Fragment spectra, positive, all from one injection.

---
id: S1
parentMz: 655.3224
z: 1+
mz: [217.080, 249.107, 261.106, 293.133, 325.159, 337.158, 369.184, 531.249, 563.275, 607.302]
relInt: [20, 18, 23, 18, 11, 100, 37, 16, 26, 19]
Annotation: No confident match or formula. RT = 4.6 min

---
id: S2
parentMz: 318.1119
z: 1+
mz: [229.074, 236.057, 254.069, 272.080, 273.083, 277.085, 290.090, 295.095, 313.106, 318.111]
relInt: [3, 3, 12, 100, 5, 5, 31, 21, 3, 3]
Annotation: No confident match or formula. RT = 4.8 min

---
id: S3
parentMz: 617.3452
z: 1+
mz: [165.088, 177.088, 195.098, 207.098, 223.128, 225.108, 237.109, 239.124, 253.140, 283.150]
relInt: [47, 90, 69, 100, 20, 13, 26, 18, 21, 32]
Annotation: No annotation. RT = 5.0 min

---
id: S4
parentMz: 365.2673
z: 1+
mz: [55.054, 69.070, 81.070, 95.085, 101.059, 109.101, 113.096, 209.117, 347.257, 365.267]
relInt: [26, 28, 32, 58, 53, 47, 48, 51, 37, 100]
ion: ["C4H7+", "C5H9+", "C6H9+", "C7H11+", "C5H9O2+", "C8H13+", "C7H13O+", "C12H17O3+", "C22H35O3+ loss of H2O", "precursor"]
Annotation: Composition C22H37O4+; not identified further. RT = 5.3 min

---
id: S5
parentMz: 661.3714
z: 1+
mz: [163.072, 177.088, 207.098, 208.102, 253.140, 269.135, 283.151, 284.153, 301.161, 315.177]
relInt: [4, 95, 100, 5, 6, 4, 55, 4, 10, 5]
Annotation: Unknown. RT = 5.5 min

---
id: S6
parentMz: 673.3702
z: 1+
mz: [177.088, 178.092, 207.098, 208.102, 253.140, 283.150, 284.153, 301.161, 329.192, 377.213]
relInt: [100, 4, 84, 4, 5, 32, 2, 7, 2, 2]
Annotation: Unknown. RT = 5.7 min

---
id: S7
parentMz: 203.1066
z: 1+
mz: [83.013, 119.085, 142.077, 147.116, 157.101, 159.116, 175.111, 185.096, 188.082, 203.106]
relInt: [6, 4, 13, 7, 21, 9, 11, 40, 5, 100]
ion: ["C4H3O2+", "C9H11+ loss of C4H4O2", "C11H10+•", "C11H15+ loss of C2O2", "C12H13+ loss of CH2O2", "C12H15+ loss of CO2", "C12H15O+ loss of CO", "C13H13O+ loss of H2O", "C12H12O2+•", "precursor"]
Annotation: Composition C13H15O2+; not identified further. RT = 5.8 min

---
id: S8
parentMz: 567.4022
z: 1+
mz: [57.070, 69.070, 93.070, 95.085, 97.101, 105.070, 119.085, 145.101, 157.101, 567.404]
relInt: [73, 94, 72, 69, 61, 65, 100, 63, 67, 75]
ion: ["C4H9+", "C5H9+", "C7H9+", "C7H11+", "C7H13+", "C8H9+", "C9H11+", "C11H13+", "C12H13+", "precursor"]
Annotation: Composition C36H55O5+; not identified further. RT = 6.0 min

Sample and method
Organism: Alternaria
Acquired on: Q Exactive
Sample: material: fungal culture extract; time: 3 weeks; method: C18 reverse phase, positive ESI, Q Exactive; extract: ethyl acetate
Title: Chemical and Genetic Fungal Diversity
Repository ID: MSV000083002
